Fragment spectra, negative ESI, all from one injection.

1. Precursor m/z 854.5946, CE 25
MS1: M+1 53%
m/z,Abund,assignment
794.5740,0.33,C45H81NO8P- loss of C2H4O2
506.3277,0.06,C25H49NO7P-
331.2648,0.07,C22H35O2-
305.2497,1.00,C20H33O2-
303.2339,0.08,C20H31O2-
283.2649,0.02,
281.2496,0.47,C18H33O2-
277.2184,0.02,
255.2342,0.02,
224.0699,0.02,
168.0432,0.03,
-> [M+HCOO]- of PC 18:1_20:3, C46H84NO8P (rule-based lipid annotation). RT = 10.4 min

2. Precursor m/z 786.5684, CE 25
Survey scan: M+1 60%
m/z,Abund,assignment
726.5473,0.34,C41H77NO7P- loss of C2H4O2
699.5021,0.03,
464.3172,0.09,C23H47NO6P-
446.3060,0.03,
417.2411,0.02,
283.2650,0.03,
281.2498,0.07,C18H33O2-
279.2338,1.00,C18H31O2-
255.2334,0.05,C16H31O2-
253.2180,0.17,C16H29O2-
152.9955,0.02,
-> [M+HCOO]- of PC O-34:3, C42H80NO7P. Estimated probability 0.96. RT = 10.4 min

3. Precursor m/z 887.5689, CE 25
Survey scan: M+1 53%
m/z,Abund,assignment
887.5684,1.00,C47H84O13P- precursor
688.5922,0.03,
599.3250,0.03,
581.3148,0.16,
550.5266,0.02,
419.2587,0.15,C21H40O6P-
379.9650,0.02,
305.2498,0.46,C20H33O2-
297.0386,0.06,C9H14O9P-
283.2655,0.33,C18H35O2-
241.0122,0.35,C6H10O8P-
223.0015,0.08,C6H8O7P-
152.9951,0.12,
78.9579,0.08,
-> Fragments are those of a phosphatidylinositol. Mass fits PI 18:0_20:3, C47H85O13P, as [M-H]-. RT = 10.4 min

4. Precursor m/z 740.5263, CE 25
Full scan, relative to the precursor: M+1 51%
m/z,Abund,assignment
740.5278,0.26,C41H75NO8P- precursor
478.2952,0.02,
452.2808,0.05,C21H43NO7P-
305.2498,1.00,C20H33O2-
291.2338,0.04,
283.2650,0.05,C18H35O2-
281.2495,0.35,C18H33O2-
279.2339,0.46,C18H31O2-
277.2181,0.14,C18H29O2-
255.2338,0.31,C16H31O2-
253.2184,0.08,C16H29O2-
196.0383,0.04,C5H11NO5P-
140.0113,0.05,C2H7NO4P-
-> Lipid: PE 36:3 (C41H76NO8P, [M-H]-). Only the total of carbons and double bonds is known. RT = 10.4 min

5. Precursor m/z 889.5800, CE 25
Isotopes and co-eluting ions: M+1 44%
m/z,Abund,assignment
889.5839,1.00,C47H86O13P- precursor
829.5998,0.07,
607.3276,0.05,C29H52O11P-
579.2972,0.06,C27H48O11P-
445.2740,0.09,C23H42O6P-
417.2441,0.08,C28H33O3-
356.2700,0.07,
355.2657,0.08,C24H35O2-
309.2810,0.29,C20H37O2-
281.2498,0.31,C18H33O2-
241.0125,0.29,C6H10O8P-
223.0019,0.07,C6H8O7P-
152.9957,0.11,C3H6O5P-
78.9581,0.07,
-> C47H86O13P-; most likely C47H87O13P as [M-H]-. No structure assigned. Class: Glycerophospholipids. Estimated probability 0.98. RT = 10.4 min

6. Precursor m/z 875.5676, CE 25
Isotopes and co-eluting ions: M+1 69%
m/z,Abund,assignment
875.5679,1.00,C46H84O13P- precursor
581.3129,0.11,C27H50O11P-
419.2589,0.16,C21H40O6P-
342.9086,0.04,
297.0409,0.09,C16H9O6-
293.2499,0.42,C19H33O2-
283.2660,0.25,C18H35O2-
241.0131,0.30,C6H10O8P-
223.0008,0.05,
152.9956,0.05,C3H6O5P-
78.9582,0.06,
-> Fragments are those of a phosphatidylinositol. Mass fits PI 18:0_19:2, C46H85O13P, as [M-H]-. RT = 10.4 min

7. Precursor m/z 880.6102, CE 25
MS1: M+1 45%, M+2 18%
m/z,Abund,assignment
820.5894,0.42,C47H83NO8P- loss of C2H4O2
480.3126,0.07,C30H42NO4-
357.2813,1.00,C24H37O2-
331.2654,0.10,C22H35O2-
303.2340,0.04,C20H31O2-
281.2498,0.06,C18H33O2-
255.2337,0.53,C16H31O2-
224.0699,0.02,
168.0435,0.05,C4H11NO4P-
-> Lipid: PC 16:0_24:5 (C48H86NO8P, [M+HCOO]-). RT = 10.4 min

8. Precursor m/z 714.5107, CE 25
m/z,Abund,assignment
490.3351,0.03,
464.3182,0.06,
301.9484,0.03,
282.2529,0.04,
281.2496,0.79,C18H33O2-
279.2675,0.03,
279.2338,0.57,C18H31O2-
267.2338,1.00,C17H31O2-
255.2336,0.32,C16H31O2-
253.2181,0.57,C16H29O2-
251.2023,0.04,C16H27O2-
241.2176,0.27,C15H29O2-
168.0430,0.08,C4H11NO4P-
78.9585,0.05,O3P-
-> Level 3: PE 34:2 | C39H74NO8P | [M-H]-. RT = 10.4 min

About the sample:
Organism: Homo sapiens
Mass spectrometer: ABI Sciex 6600 TripleTOF
Material: Cultured cells
Strain: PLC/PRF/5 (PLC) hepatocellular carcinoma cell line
Genotype: wild type
Run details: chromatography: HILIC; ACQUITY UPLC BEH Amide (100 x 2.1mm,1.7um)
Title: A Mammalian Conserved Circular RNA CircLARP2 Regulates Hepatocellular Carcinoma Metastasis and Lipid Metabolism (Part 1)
